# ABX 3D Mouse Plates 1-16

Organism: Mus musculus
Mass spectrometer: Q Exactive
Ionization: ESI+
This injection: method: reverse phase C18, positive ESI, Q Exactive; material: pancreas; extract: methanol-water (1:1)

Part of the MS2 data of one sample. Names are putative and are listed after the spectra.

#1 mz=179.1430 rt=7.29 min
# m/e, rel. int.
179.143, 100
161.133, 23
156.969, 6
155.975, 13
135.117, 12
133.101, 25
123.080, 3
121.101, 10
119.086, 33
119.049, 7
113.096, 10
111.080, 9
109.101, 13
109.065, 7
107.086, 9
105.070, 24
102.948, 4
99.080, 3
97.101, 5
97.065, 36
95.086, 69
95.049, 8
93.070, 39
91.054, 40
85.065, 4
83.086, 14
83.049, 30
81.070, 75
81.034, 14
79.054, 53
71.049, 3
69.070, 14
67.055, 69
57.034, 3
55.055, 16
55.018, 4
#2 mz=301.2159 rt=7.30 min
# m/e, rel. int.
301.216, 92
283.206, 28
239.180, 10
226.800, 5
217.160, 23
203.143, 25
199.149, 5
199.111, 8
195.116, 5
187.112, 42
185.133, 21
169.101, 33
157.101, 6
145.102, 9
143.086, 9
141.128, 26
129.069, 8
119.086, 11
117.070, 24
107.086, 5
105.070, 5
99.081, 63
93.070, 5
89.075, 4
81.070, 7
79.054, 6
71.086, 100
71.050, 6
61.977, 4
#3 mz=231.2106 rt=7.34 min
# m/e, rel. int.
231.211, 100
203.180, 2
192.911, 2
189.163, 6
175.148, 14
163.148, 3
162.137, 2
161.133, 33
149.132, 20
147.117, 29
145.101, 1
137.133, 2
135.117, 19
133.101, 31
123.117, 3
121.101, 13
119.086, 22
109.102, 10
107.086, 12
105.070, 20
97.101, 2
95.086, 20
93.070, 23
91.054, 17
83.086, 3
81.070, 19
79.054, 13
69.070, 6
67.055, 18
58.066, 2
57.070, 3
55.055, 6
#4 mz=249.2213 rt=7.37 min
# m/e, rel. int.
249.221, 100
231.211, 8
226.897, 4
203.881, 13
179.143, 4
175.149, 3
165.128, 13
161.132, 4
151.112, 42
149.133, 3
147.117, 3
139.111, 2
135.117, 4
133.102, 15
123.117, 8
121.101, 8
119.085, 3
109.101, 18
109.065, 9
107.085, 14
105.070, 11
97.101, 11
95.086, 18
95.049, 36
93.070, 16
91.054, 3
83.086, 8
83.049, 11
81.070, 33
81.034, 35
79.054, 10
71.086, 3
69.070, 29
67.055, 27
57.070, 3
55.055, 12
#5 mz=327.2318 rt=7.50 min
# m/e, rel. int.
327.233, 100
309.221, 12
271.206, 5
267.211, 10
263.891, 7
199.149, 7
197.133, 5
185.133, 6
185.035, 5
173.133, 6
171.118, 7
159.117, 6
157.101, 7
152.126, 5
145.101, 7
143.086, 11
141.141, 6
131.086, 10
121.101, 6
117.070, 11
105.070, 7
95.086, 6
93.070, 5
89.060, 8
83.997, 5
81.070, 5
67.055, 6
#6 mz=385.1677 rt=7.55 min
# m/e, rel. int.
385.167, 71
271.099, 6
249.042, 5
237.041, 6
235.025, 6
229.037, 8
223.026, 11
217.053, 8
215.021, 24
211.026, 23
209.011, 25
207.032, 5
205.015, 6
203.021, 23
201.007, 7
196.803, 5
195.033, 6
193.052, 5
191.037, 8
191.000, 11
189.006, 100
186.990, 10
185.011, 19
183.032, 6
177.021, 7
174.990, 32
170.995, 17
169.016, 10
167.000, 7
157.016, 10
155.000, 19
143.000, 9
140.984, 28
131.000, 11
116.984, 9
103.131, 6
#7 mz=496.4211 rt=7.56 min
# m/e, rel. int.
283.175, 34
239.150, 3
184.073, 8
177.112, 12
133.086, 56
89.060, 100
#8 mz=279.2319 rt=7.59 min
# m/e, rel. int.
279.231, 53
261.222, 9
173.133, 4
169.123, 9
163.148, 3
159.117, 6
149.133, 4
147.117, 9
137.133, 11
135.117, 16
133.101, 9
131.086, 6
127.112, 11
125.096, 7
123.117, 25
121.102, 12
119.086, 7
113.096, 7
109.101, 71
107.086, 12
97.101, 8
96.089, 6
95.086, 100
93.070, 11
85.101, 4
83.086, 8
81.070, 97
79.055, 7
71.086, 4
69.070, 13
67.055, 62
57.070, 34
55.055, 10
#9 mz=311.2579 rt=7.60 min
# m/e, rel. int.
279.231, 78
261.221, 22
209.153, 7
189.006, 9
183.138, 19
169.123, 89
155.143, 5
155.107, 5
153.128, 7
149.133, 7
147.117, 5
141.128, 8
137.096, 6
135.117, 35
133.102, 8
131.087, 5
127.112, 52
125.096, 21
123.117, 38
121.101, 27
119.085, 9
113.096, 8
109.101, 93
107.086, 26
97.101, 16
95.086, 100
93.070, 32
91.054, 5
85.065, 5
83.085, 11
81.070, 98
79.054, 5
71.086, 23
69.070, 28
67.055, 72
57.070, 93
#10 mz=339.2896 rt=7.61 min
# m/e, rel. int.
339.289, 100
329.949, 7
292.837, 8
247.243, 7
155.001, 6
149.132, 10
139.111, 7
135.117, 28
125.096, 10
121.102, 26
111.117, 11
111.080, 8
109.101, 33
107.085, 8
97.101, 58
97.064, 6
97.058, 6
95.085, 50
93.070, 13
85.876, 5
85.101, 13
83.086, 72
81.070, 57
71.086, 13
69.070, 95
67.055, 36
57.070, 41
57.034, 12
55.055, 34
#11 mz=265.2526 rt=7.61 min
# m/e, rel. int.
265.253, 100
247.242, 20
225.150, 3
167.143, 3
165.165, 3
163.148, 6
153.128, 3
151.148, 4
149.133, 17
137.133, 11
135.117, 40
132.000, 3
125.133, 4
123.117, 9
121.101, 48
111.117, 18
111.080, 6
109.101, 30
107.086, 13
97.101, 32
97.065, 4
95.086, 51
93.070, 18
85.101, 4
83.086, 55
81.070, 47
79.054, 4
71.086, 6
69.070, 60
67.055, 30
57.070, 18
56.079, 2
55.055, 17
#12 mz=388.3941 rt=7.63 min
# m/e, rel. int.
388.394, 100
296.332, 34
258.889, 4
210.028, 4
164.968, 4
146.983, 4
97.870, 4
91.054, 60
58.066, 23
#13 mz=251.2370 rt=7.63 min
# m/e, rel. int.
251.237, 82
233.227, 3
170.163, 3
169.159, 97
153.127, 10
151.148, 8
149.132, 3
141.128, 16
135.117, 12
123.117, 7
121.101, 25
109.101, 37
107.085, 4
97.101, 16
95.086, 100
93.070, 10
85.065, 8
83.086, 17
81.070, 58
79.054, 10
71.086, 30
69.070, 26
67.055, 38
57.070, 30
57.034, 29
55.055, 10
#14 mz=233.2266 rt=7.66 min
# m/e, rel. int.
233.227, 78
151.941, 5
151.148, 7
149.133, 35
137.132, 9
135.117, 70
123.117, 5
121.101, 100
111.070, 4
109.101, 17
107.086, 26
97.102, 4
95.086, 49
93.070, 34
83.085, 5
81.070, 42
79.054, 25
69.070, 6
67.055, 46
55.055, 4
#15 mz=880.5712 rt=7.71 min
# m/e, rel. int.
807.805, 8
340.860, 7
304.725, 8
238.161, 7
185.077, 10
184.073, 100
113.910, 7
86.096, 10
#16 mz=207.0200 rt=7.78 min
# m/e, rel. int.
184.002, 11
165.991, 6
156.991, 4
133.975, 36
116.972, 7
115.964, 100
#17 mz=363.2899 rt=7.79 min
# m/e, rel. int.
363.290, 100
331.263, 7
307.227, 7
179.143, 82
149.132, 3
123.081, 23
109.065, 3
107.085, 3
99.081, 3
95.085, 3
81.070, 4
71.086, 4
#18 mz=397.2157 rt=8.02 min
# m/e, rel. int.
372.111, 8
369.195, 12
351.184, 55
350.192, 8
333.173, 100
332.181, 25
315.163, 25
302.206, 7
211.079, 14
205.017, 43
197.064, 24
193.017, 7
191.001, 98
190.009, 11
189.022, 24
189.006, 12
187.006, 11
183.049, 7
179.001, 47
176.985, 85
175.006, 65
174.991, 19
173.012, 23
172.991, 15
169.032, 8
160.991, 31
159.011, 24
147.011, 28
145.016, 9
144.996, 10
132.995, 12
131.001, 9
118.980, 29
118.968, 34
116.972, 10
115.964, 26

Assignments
1 (179.1430): Ion formula C12H19O+; adduct and structure open.
Assigned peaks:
  m/z 179.143 C12H19O+ (precursor)
  m/z 161.133 C12H17+ (loss of H2O)
  m/z 135.117 C10H15+ (loss of C2H4O)
  m/z 133.101 C10H13+ (loss of C2H6O)
  m/z 123.080 C8H11O+ (loss of C4H8)
  m/z 121.101 C9H13+ (loss of C3H6O)
  m/z 119.086 C9H11+ (loss of C3H8O)
  m/z 113.096 C7H13O+ (loss of C5H6)
  m/z 111.080 C7H11O+ (loss of C5H8)
  m/z 109.101 C8H13+ (loss of C4H6O)
  m/z 109.065 C7H9O+ (loss of C5H10)
  m/z 107.086 C8H11+ (loss of C4H8O)
  m/z 105.070 C8H9+ (loss of C4H10O)
  m/z 99.080 C6H11O+ (loss of C6H8)
  m/z 97.101 C7H13+ (loss of C5H6O)
  m/z 97.065 C6H9O+ (loss of C6H10)
  m/z 95.086 C7H11+ (loss of C5H8O)
  m/z 95.049 C6H7O+ (loss of C6H12)
  m/z 93.070 C7H9+ (loss of C5H10O)
  m/z 91.054 C7H7+ (loss of C5H12O)
  m/z 85.065 C5H9O+ (loss of C7H10)
  m/z 83.086 C6H11+ (loss of C6H8O)
  m/z 83.049 C5H7O+ (loss of C7H12)
  m/z 81.070 C6H9+ (loss of C6H10O)
  m/z 81.034 C5H5O+ (loss of C7H14)
  m/z 79.054 C6H7+
  m/z 71.049 C4H7O+
  m/z 69.070 C5H9+
  m/z 67.055 C5H7+
  m/z 57.034 C3H5O+
  m/z 55.055 C4H7+
  m/z 55.018 C3H3O+
2 (301.2159): Ion formula C20H29O2+; adduct and structure open.
Assigned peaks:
  m/z 301.216 C20H29O2+ (precursor)
  m/z 283.206 C20H27O+ (loss of H2O)
  m/z 239.180 C18H23+ (loss of C2H6O2)
  m/z 217.160 C15H21O+ (loss of C5H8O)
  m/z 203.143 C14H19O+ (loss of C6H10O)
  m/z 199.149 C15H19+
  m/z 199.111 C14H15O+
  m/z 187.112 C13H15O+
  m/z 185.133 C14H17+
  m/z 169.101 C13H13+
  m/z 157.101 C12H13+
  m/z 145.102 C11H13+
  m/z 143.086 C11H11+
  m/z 141.128 C9H17O+
  m/z 129.069 C10H9+
  m/z 119.086 C9H11+
  m/z 117.070 C9H9+
  m/z 107.086 C8H11+
  m/z 105.070 C8H9+
  m/z 99.081 C6H11O+
  m/z 93.070 C7H9+
  m/z 81.070 C6H9+
  m/z 79.054 C6H7+
  m/z 71.086 C5H11+
  m/z 71.050 C4H7O+
3 (231.2106): Ion formula C17H27+; adduct and structure open.
Assigned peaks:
  m/z 231.211 C17H27+ (precursor)
  m/z 203.180 C15H23+ (loss of C2H4)
  m/z 189.163 C14H21+ (loss of C3H6)
  m/z 175.148 C13H19+ (loss of C4H8)
  m/z 163.148 C12H19+ (loss of C5H8)
  m/z 161.133 C12H17+ (loss of C5H10)
  m/z 149.132 C11H17+ (loss of C6H10)
  m/z 147.117 C11H15+ (loss of C6H12)
  m/z 137.133 C10H17+ (loss of C7H10)
  m/z 135.117 C10H15+ (loss of C7H12)
  m/z 133.101 C10H13+ (loss of C7H14)
  m/z 123.117 C9H15+
  m/z 121.101 C9H13+
  m/z 119.086 C9H11+
  m/z 109.102 C8H13+
  m/z 107.086 C8H11+
  m/z 105.070 C8H9+
  m/z 97.101 C7H13+
  m/z 95.086 C7H11+
  m/z 93.070 C7H9+
  m/z 91.054 C7H7+
  m/z 83.086 C6H11+
  m/z 81.070 C6H9+
  m/z 79.054 C6H7+
  m/z 69.070 C5H9+
  m/z 67.055 C5H7+
  m/z 57.070 C4H9+
  m/z 55.055 C4H7+
4 (249.2213): Ion formula C17H29O+; adduct and structure open.
Assigned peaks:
  m/z 249.221 C17H29O+ (precursor)
  m/z 231.211 C17H27+ (loss of H2O)
  m/z 179.143 C12H19O+ (loss of C5H10)
  m/z 175.149 C13H19+ (loss of C4H10O)
  m/z 165.128 C11H17O+ (loss of C6H12)
  m/z 161.132 C12H17+ (loss of C5H12O)
  m/z 151.112 C10H15O+ (loss of C7H14)
  m/z 149.133 C11H17+
  m/z 147.117 C11H15+
  m/z 139.111 C9H15O+
  m/z 135.117 C10H15+
  m/z 133.102 C10H13+
  m/z 123.117 C9H15+
  m/z 121.101 C9H13+
  m/z 119.085 C9H11+
  m/z 109.101 C8H13+
  m/z 109.065 C7H9O+
  m/z 107.085 C8H11+
  m/z 105.070 C8H9+
  m/z 97.101 C7H13+
  m/z 95.086 C7H11+
  m/z 95.049 C6H7O+
  m/z 93.070 C7H9+
  m/z 91.054 C7H7+
  m/z 83.086 C6H11+
  m/z 83.049 C5H7O+
  m/z 81.070 C6H9+
  m/z 81.034 C5H5O+
  m/z 79.054 C6H7+
  m/z 71.086 C5H11+
  m/z 69.070 C5H9+
  m/z 67.055 C5H7+
  m/z 57.070 C4H9+
  m/z 55.055 C4H7+
5 (327.2318): Ion formula C22H31O2+; adduct and structure open.
Assigned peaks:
  m/z 327.233 C22H31O2+ (precursor)
  m/z 309.221 C22H29O+ (loss of H2O)
  m/z 271.206 C19H27O+ (loss of C3H4O)
  m/z 267.211 C20H27+ (loss of C2H4O2)
  m/z 199.149 C15H19+
  m/z 197.133 C15H17+
  m/z 185.133 C14H17+
  m/z 173.133 C13H17+
  m/z 171.118 C13H15+
  m/z 159.117 C12H15+
  m/z 157.101 C12H13+
  m/z 145.101 C11H13+
  m/z 143.086 C11H11+
  m/z 131.086 C10H11+
  m/z 121.101 C9H13+
  m/z 117.070 C9H9+
  m/z 105.070 C8H9+
  m/z 95.086 C7H11+
  m/z 93.070 C7H9+
  m/z 81.070 C6H9+
  m/z 67.055 C5H7+
6 (385.1677): No confident match or formula.
7 (496.4211): Likely formula C26H54O7 ([M+NH4]+, ion C26H58NO7+). Class: Organooxygen compounds.
Assigned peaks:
  m/z 283.175 C12H27O7+
Ranked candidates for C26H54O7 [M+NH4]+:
  3,6,9,12,15,18-Hexaoxadotriacontan-1-ol, CCCCCCCCCCCCCCOCCOCCOCCOCCOCCOCCO, p=0.30
  CCCCCCCCCCCCC(C)OCCOCCOCCOCCOCCOCCO (in silico), p=0.07
  something else, p=0.63
8 (279.2319): Ion formula C18H31O2+; adduct and structure open. Class: Fatty Acyls. Co-elutes with 9, which gives this ion as a fragment: possibly formed in the source.
Assigned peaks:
  m/z 279.231 C18H31O2+ (precursor)
  m/z 261.222 C18H29O+ (loss of H2O)
  m/z 169.123 C10H17O2+
  m/z 149.133 C11H17+
  m/z 147.117 C11H15+
  m/z 137.133 C10H17+
  m/z 135.117 C10H15+
  m/z 133.101 C10H13+
  m/z 131.086 C10H11+
  m/z 127.112 C8H15O+
  m/z 125.096 C8H13O+
  m/z 123.117 C9H15+
  m/z 121.102 C9H13+
  m/z 119.086 C9H11+
  m/z 113.096 C7H13O+
  m/z 109.101 C8H13+
  m/z 107.086 C8H11+
  m/z 97.101 C7H13+
  m/z 95.086 C7H11+
  m/z 93.070 C7H9+
  m/z 85.101 C6H13+
  m/z 83.086 C6H11+
  m/z 81.070 C6H9+
  m/z 79.055 C6H7+
  m/z 69.070 C5H9+
  m/z 67.055 C5H7+
  m/z 57.070 C4H9+
  m/z 55.055 C4H7+
9 (311.2579): Ion formula C19H35O3+; adduct and structure open. Class: Fatty Acyls.
Assigned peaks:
  m/z 279.231 C18H31O2+ (loss of CH4O)
  m/z 261.221 C18H29O+ (loss of CH6O2)
  m/z 209.153 C13H21O2+
  m/z 183.138 C11H19O2+
  m/z 169.123 C10H17O2+
  m/z 155.143 C10H19O+
  m/z 155.107 C9H15O2+
  m/z 153.128 C10H17O+
  m/z 149.133 C11H17+
  m/z 147.117 C11H15+
  m/z 141.128 C9H17O+
  m/z 137.096 C9H13O+
  m/z 135.117 C10H15+
  m/z 133.102 C10H13+
  m/z 127.112 C8H15O+
  m/z 125.096 C8H13O+
  m/z 123.117 C9H15+
  m/z 121.101 C9H13+
  m/z 119.085 C9H11+
  m/z 113.096 C7H13O+
  m/z 109.101 C8H13+
  m/z 107.086 C8H11+
  m/z 97.101 C7H13+
  m/z 95.086 C7H11+
  m/z 93.070 C7H9+
  m/z 91.054 C7H7+
  m/z 85.065 C5H9O+
  m/z 83.085 C6H11+
  m/z 81.070 C6H9+
  m/z 79.054 C6H7+
  m/z 71.086 C5H11+
  m/z 69.070 C5H9+
  m/z 67.055 C5H7+
  m/z 57.070 C4H9+
10 (339.2896): Likely formula C21H40O4 ([M+H-H2O]+, ion C21H39O3+). Class: Glycerolipids.
Assigned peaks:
  m/z 339.289 C21H39O3+ (precursor)
  m/z 247.243 C18H31+ (loss of C3H8O3)
  m/z 149.132 C11H17+
  m/z 135.117 C10H15+
  m/z 125.096 C8H13O+
  m/z 121.102 C9H13+
  m/z 111.117 C8H15+
  m/z 111.080 C7H11O+
  m/z 109.101 C8H13+
  m/z 107.085 C8H11+
  m/z 97.101 C7H13+
  m/z 97.064 C6H9O+
  m/z 95.085 C7H11+
  m/z 93.070 C7H9+
  m/z 85.101 C6H13+
  m/z 83.086 C6H11+
  m/z 81.070 C6H9+
  m/z 71.086 C5H11+
  m/z 69.070 C5H9+
  m/z 67.055 C5H7+
  m/z 57.070 C4H9+
  m/z 57.034 C3H5O+
  m/z 55.055 C4H7+
11 (265.2526): Lipid FA 18:1 (C18H34O2, [M+H-H2O]+), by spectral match. (fatty acid).
Assigned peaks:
  m/z 265.253 C18H33O+ (precursor)
  m/z 247.242 C18H31+ (loss of H2O)
  m/z 165.165 C12H21+
  m/z 163.148 C12H19+
  m/z 153.128 C10H17O+
  m/z 151.148 C11H19+
  m/z 149.133 C11H17+
  m/z 137.133 C10H17+
  m/z 135.117 C10H15+
  m/z 125.133 C9H17+
  m/z 123.117 C9H15+
  m/z 121.101 C9H13+
  m/z 111.117 C8H15+
  m/z 111.080 C7H11O+
  m/z 109.101 C8H13+
  m/z 107.086 C8H11+
  m/z 97.101 C7H13+
  m/z 97.065 C6H9O+
  m/z 95.086 C7H11+
  m/z 93.070 C7H9+
  m/z 85.101 C6H13+
  m/z 83.086 C6H11+
  m/z 81.070 C6H9+
  m/z 79.054 C6H7+
  m/z 71.086 C5H11+
  m/z 69.070 C5H9+
  m/z 67.055 C5H7+
  m/z 57.070 C4H9+
  m/z 55.055 C4H7+
12 (388.3941): N-Benzyldimethylstearyl ammonium, CCCCCCCCCCCCCCCCCC[N+](C)(C)Cc1ccccc1 or a close isomer (C27H50N, [M]+). Class: Benzene and substituted derivatives.
Assigned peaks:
  m/z 388.394 C27H50N+ (precursor)
  m/z 296.332 C20H42N+ (loss of C7H8)
  m/z 91.054 C7H7+
  m/z 58.066 C3H8N+
Ranked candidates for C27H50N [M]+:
  N-Benzyldimethylstearyl ammonium, CCCCCCCCCCCCCCCCCC[N+](C)(C)Cc1ccccc1, p=0.96
  something else, p=0.04
13 (251.2370): Ion formula C17H31O+; adduct and structure open. Class: Organooxygen compounds.
Assigned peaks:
  m/z 251.237 C17H31O+ (precursor)
  m/z 169.159 C11H21O+ (loss of C6H10)
  m/z 153.127 C10H17O+ (loss of C7H14)
  m/z 151.148 C11H19+
  m/z 141.128 C9H17O+
  m/z 135.117 C10H15+
  m/z 123.117 C9H15+
  m/z 121.101 C9H13+
  m/z 109.101 C8H13+
  m/z 107.085 C8H11+
  m/z 97.101 C7H13+
  m/z 95.086 C7H11+
  m/z 93.070 C7H9+
  m/z 85.065 C5H9O+
  m/z 83.086 C6H11+
  m/z 81.070 C6H9+
  m/z 79.054 C6H7+
  m/z 71.086 C5H11+
  m/z 69.070 C5H9+
  m/z 67.055 C5H7+
  m/z 57.070 C4H9+
  m/z 57.034 C3H5O+
  m/z 55.055 C4H7+
14 (233.2266): Ion formula C17H29+; adduct and structure open.
Assigned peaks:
  m/z 233.227 C17H29+ (precursor)
  m/z 151.148 C11H19+ (loss of C6H10)
  m/z 149.133 C11H17+ (loss of C6H12)
  m/z 137.132 C10H17+ (loss of C7H12)
  m/z 135.117 C10H15+ (loss of C7H14)
  m/z 123.117 C9H15+
  m/z 121.101 C9H13+
  m/z 109.101 C8H13+
  m/z 107.086 C8H11+
  m/z 97.102 C7H13+
  m/z 95.086 C7H11+
  m/z 93.070 C7H9+
  m/z 83.085 C6H11+
  m/z 81.070 C6H9+
  m/z 79.054 C6H7+
  m/z 69.070 C5H9+
  m/z 67.055 C5H7+
15 (880.5712): Not annotated.
16 (207.0200): Unassigned.
17 (363.2899): Ion formula C23H39O3+; adduct and structure open. Class: Fatty Acyls.
Assigned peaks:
  m/z 363.290 C23H39O3+ (precursor)
  m/z 331.263 C22H35O2+ (loss of CH4O)
  m/z 307.227 C19H31O3+ (loss of C4H8)
  m/z 179.143 C12H19O+
  m/z 123.081 C8H11O+
  m/z 81.070 C6H9+
  m/z 71.086 C5H11+
18 (397.2157): Unassigned.
